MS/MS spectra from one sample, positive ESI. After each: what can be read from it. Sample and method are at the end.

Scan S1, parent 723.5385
DOMINANT: 184.0727, 540.4754, 541.4760, 664.4631 [C36H68NNaO6P+ loss of C3H9N], 723.5410 [C39H77N2NaO6P+ (precursor)] | INTERMEDIATE: 124.9989, 146.9830 [C4H4O4P+], 185.0738, 264.2705, 518.4938, 539.4083, 542.4830, 665.4670, 666.4689
Result: Ion C39H77N2NaO6P+, likely [M+Na]+ of C39H77N2O6P; structure open. Likely class: Sphingolipids. RT 12.0 min.

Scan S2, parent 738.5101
DOMINANT: 184.0728, 597.4858 [C39H65O4+] | INTERMEDIATE: 185.0780, 311.2552 [C19H35O3+], 313.2715 [C19H37O3+], 598.4893, 599.4923 | MINOR: 121.0986, 124.9994, 137.1306, 203.1757, 314.2765, 328.2618, 556.5058
Result: The ion is C41H73NO8P+. Likely class: Glycerophospholipids. RT 12.9 min.

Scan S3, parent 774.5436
DOMINANT: 184.0729, 385.2743 [C25H37O3+], 386.2780 | INTERMEDIATE: 119.0835, 131.0887, 185.0760, 292.2979 [C20H38N+], 354.2774, 361.2698, 387.2885 [C25H39O3+], 390.2728, 633.5187, 635.5383 [C43H71O3+], 774.5346 [C45H77NO7P+ (precursor)]
Result: The ion is C45H77NO7P+. Likely class: Glycerophospholipids. RT 13.3 min.

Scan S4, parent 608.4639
DOMINANT: 184.0728, 608.4627 [C32H67NO7P+ (precursor)] | INTERMEDIATE: 104.1070 [C5H14NO+], 185.0769, 425.3976 [C27H53O3+], 426.4011, 590.4515 [C32H65NO6P+ loss of H2O] | MINOR: 124.9983, 186.0768, 240.0973, 258.1105, 323.7082, 327.2224, 438.3925
Result: [M+H]+ of LPC 24:0, C32H66NO7P (rule-based lipid annotation). RT 11.7 min.

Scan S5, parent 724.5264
DOMINANT: 184.0726, 361.2722 [C23H37O3+], 362.2753, 364.2592 [C18H39NO4P+] | INTERMEDIATE: 121.1018 [C9H13+], 131.0849 [C10H11+], 133.1006 [C10H13+], 185.0752, 203.1794 [C15H23+], 266.2856, 279.2679 [C19H35O+], 365.2661 [C22H37O4+], 583.5076 [C39H67O3+], 585.5193 [C39H69O3+]
Result: The ion is C41H75NO7P+. Likely class: Glycerophospholipids. RT 13.3 min.

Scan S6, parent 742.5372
DOMINANT: 184.0728, 599.5009 [C39H67O4+], 601.5176 [C39H69O4+], 602.5163 | INTERMEDIATE: 313.2713 [C19H37O3+], 600.5065, 603.5210 | MINOR: 109.1024, 123.1184, 185.0744, 203.1786, 239.2356 [C16H31O+], 265.2520, 314.2765
Result: The ion is C41H77NO8P+. Likely class: Glycerophospholipids. RT 13.4 min.

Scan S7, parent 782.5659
DOMINANT: 146.9818 [C2H5NaO4P+], 184.0725 | INTERMEDIATE: 577.5178, 578.5168, 579.5367, 597.4828, 599.4969, 600.4970 [C36H67NNaO4+], 641.5850 [C41H78NaO3+], 721.4733, 723.4908 [C39H73NaO8P+ loss of C3H9N], 780.5441, 782.5629 [C42H82NNaO8P+ (precursor)] | MINOR: 598.5526
Result: The ion is C42H82NNaO8P+. Likely class: Glycerophospholipids. RT 11.3 min.

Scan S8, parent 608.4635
DOMINANT: 184.0725, 608.4629 [C32H67NO7P+ (precursor)] | INTERMEDIATE: 104.1068 [C5H14NO+], 124.9990 [C2H6O4P+], 185.0752, 425.3966 [C27H53O3+], 590.4533 [C32H65NO6P+ loss of H2O] | MINOR: 98.9831, 258.1121, 332.7168, 426.4025, 591.4556
Result: LPC 24:0, C32H66NO7P, [M+H]+; lysophosphatidylcholine by its class-specific fragments. RT 11.7 min.

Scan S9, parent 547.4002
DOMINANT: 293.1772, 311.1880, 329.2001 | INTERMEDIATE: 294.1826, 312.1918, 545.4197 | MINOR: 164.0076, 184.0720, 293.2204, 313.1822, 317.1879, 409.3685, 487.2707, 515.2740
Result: Not annotated. RT 10.6 min.

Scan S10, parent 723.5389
DOMINANT: 184.0723, 540.4752, 541.4784, 664.4650 [C36H68NNaO6P+ loss of C3H9N], 665.4720, 723.5405 [C39H77N2NaO6P+ (precursor)] | INTERMEDIATE: 146.9800, 185.0774, 186.0773, 204.0874, 282.2757, 518.4948, 542.4800, 559.5091
Result: Ion C39H77N2NaO6P+, likely [M+Na]+ of C39H77N2O6P; structure open. Likely class: Sphingolipids. RT 12.1 min.

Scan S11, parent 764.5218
DOMINANT: 184.0735, 623.5020 [C41H67O4+] | INTERMEDIATE: 185.0769, 624.5040 | MINOR: 125.0000, 146.9814, 239.2365, 282.2818, 313.2724, 339.2892, 354.2784, 625.5066
Result: The ion is C43H75NO8P+. Likely class: Glycerophospholipids. RT 13.1 min.

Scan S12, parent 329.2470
DOMINANT: 105.0698 [C8H9+], 117.0691 [C9H9+], 119.0846 [C9H11+], 121.1005 [C9H13+], 131.0853 [C10H11+], 133.1003 [C10H13+], 143.0850 [C11H11+], 145.1012 [C11H13+], 157.1024, 159.1161 [C12H15+], 161.1321 [C12H17+], 173.1324 [C13H17+], 187.1460, 329.2478 [C22H33O2+ (precursor)]
Result: The ion is C22H33O2+. Likely class: Fatty Acyls. RT 10.8 min.

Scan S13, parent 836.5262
DOMINANT: 184.0727, 576.4941, 836.5235 [C40H80NNaO13P+ (precursor)] | INTERMEDIATE: 124.9997, 185.0764, 283.0170 [C6H13NaO9P+], 577.4959, 578.5067, 594.5136, 651.5271, 653.4678, 653.5481 [C36H78O7P+], 776.5930, 834.5945
Result: The ion is C40H80NNaO13P+. Likely class: Sphingolipids. This ion alone may not settle the call. RT 11.8 min.

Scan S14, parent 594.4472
DOMINANT: 104.1064 [C5H14NO+], 184.0730, 594.4463 [C31H65NO7P+ (precursor)] | INTERMEDIATE: 125.0010, 185.0763, 258.1090 [C8H21NO6P+], 295.1932, 313.2035, 314.2034, 331.2122, 332.2175, 576.4423, 592.4656 | MINOR: 411.3792
Result: Lipid: LPC 23:0 (C31H64NO7P, [M+H]+). RT 11.4 min.

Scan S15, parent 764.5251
DOMINANT: 184.0733, 623.5034 [C41H67O4+] | INTERMEDIATE: 624.5046, 625.5127 | MINOR: 124.9999, 185.0756, 239.2364, 313.2728
Result: The ion is C43H75NO8P+. Likely class: Glycerophospholipids. RT 13.2 min.

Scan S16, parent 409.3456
DOMINANT: 109.1021, 119.0853 [C9H11+], 123.1152, 139.1104 [C9H15O+], 147.1148, 149.1319 [C11H17+], 159.1150, 161.1314 [C12H17+], 175.1460, 177.1641 [C13H21+], 187.1475 [C14H19+], 189.1660, 201.1629 [C15H21+], 219.1731 [C15H23O+]
Result: The ion is C29H45O+. RT 10.7 min.

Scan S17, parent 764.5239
DOMINANT: 184.0733, 623.5026 [C41H67O4+] | INTERMEDIATE: 185.0754, 624.5059, 625.5131 | MINOR: 124.9999, 131.0843, 133.0993, 239.2370, 313.2739, 354.2773, 385.2755, 626.5201
Result: The ion is C43H75NO8P+. Likely class: Glycerophospholipids. RT 13.2 min.

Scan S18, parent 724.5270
DOMINANT: 361.2734 [C23H37O3+], 362.2751, 364.2607 | INTERMEDIATE: 119.0851 [C9H11+], 121.1010 [C9H13+], 184.0728, 203.1781 [C15H23+], 266.2824 [C18H36N+], 269.2251 [C20H29+], 279.2673 [C19H35O+], 330.2793 [C22H36NO+], 365.2636, 583.5056 [C39H67O3+], 585.5194 [C39H69O3+]
Result: The ion is C41H75NO7P+. Likely class: Glycerophospholipids. RT 13.4 min.

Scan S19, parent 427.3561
DOMINANT: 109.0987, 119.0840, 135.1157 [C10H15+], 145.0996, 147.1157 [C11H15+], 161.1318 [C12H17+], 163.1464, 165.0891, 175.1466 [C13H19+], 177.1656, 187.1469 [C14H19+], 201.1625 [C15H21+], 215.1780 [C16H23+], 409.3472 [C29H45O+ loss of H2O]
Result: The ion is C29H47O2+. RT 11.1 min.

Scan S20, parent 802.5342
DOMINANT: 184.0732 | INTERMEDIATE: 146.9814 [C2H5NaO4P+], 619.4682, 620.4713, 743.4610 [C41H69NaO8P+ loss of C3H9N], 744.4620, 802.5322 [C44H78NNaO8P+ (precursor)] | MINOR: 124.9989, 185.0750, 597.4867, 621.4763
Result: The ion is C44H78NNaO8P+. Likely class: Glycerophospholipids. RT 12.9 min.

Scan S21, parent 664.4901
DOMINANT: 523.4711 [C33H63O4+], 524.4740 | INTERMEDIATE: 109.1018 [C8H13+], 184.0751, 268.2614 [C17H34NO+], 299.2547, 525.4794 | MINOR: 95.0866, 111.1150, 123.1162, 125.1310, 207.2072, 225.2204 [C15H29O+], 521.4557
Result: The ion is C35H71NO8P+. Likely class: Glycerophospholipids. RT 13.0 min.

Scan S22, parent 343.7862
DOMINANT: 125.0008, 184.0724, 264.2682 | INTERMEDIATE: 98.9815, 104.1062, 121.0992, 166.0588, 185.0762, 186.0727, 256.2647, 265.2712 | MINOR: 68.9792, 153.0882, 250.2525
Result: Not annotated. RT 12.5 min.

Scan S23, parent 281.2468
DOMINANT: 95.0853 [C7H11+], 105.0695 [C8H9+], 109.1024, 119.0854 [C9H11+], 121.1001 [C9H13+], 123.1171 [C9H15+], 133.1013 [C10H13+], 135.1156 [C10H15+], 147.1165 [C11H15+], 161.1306, 163.1467 [C12H19+], 175.1470, 189.1640, 245.2266 [C18H29+ loss of 2 H2O]
Result: The ion is C18H33O2+. Likely class: Fatty Acyls. RT 10.9 min.

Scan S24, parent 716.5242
DOMINANT: 184.0730, 575.5027 [C37H67O4+], 576.5067 | INTERMEDIATE: 263.2360 [C18H31O+], 264.2683 [C18H34N+], 265.2573, 313.2740 [C19H37O3+], 337.2792, 573.4933, 574.4935 [C33H69NO4P+], 577.5118 | MINOR: 95.0834, 135.1166, 306.2784 [C20H36NO+]
Result: The ion is C39H75NO8P+. Likely class: Glycerophospholipids. RT 13.2 min.

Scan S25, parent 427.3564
DOMINANT: 119.0860 [C9H11+], 135.1163 [C10H15+], 147.1161 [C11H15+], 159.1157 [C12H15+], 161.1316 [C12H17+], 163.1467 [C12H19+], 175.1478 [C13H19+], 177.1627 [C13H21+], 187.1465 [C14H19+], 189.1623 [C14H21+], 201.1620 [C15H21+], 203.1769, 215.1789 [C16H23+], 409.3456 [C29H45O+ loss of H2O]
Result: The ion is C29H47O2+. RT 10.7 min.

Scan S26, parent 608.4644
DOMINANT: 184.0727 | INTERMEDIATE: 104.1058 [C5H14NO+], 125.0005 [C2H6O4P+], 185.0749, 325.2137, 327.2272 [C15H36O5P+], 425.3974 [C27H53O3+], 590.4507 [C32H65NO6P+ loss of H2O], 608.4664 [C32H67NO7P+ (precursor)] | MINOR: 98.9857, 155.0068, 173.0176, 258.1056, 326.2146
Result: Lipid: LPC 24:0 (C32H66NO7P, [M+H]+). RT 11.7 min.

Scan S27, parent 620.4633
DOMINANT: 257.2094 [C15H29O3+], 540.0058 | INTERMEDIATE: 95.0853 [C7H11+], 183.1726, 201.1843 [C12H25O2+], 258.2109, 266.2829 [C18H36N+], 271.2243 [C16H31O3+], 279.2678 [C19H35O+], 364.2609 [C18H39NO4P+], 415.9724, 475.9914, 477.9893, 558.0147
Result: Ion C33H67NO7P+, likely [M+H]+ of C33H66NO7P; structure open. Likely class: Glycerophospholipids. RT 12.7 min.

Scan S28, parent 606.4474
DOMINANT: 104.1064 [C5H14NO+], 184.0720, 606.4448 [C32H65NO7P+ (precursor)] | INTERMEDIATE: 185.0757, 325.2130 [C15H34O5P+], 369.2117, 423.3817 [C27H51O3+], 424.3851, 588.4425 | MINOR: 124.9983, 133.1020, 258.1076, 370.2124, 436.3716
Result: [M+H]+ of LPC 24:1, C32H64NO7P (rule-based lipid annotation). RT 11.1 min.

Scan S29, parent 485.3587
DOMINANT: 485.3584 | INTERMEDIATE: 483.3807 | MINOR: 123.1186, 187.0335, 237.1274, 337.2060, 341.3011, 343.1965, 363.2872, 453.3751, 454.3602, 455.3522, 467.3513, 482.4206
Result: Not annotated. RT 11.0 min.

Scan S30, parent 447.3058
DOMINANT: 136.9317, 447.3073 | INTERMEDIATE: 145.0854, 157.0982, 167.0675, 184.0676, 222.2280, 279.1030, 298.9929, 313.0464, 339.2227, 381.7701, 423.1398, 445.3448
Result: Not annotated. RT 11.9 min.

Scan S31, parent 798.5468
DOMINANT: 184.0726, 538.5172 [C34H68NO3+], 539.5220 | INTERMEDIATE: 300.2900 [C18H38NO2+], 540.5247, 798.5530 | MINOR: 239.2359, 301.2920, 326.3046, 520.5066, 613.4728, 737.4751, 738.4713, 796.5466
Result: Ion C40H81NO12P+, likely [M+H]+ of C40H80NO12P; structure open. Likely class: Sphingolipids. RT 12.0 min.

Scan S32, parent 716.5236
DOMINANT: 184.0731, 575.5010 [C37H67O4+] | INTERMEDIATE: 576.5042 | MINOR: 124.9995, 185.0764, 239.2346, 577.5079
Result: The ion is C39H75NO8P+. Likely class: Glycerophospholipids. RT 13.4 min.

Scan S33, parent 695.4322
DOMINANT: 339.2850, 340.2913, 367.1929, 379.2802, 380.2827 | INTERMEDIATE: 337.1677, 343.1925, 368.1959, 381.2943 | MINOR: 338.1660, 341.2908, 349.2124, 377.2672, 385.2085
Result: No confident match or formula. RT 10.9 min.

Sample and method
Source: Mus musculus
Acquired on: maXis
Preparation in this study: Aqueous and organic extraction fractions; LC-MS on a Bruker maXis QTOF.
Sample: extract: aqueous
Dataset: Mouse dataset
Accession: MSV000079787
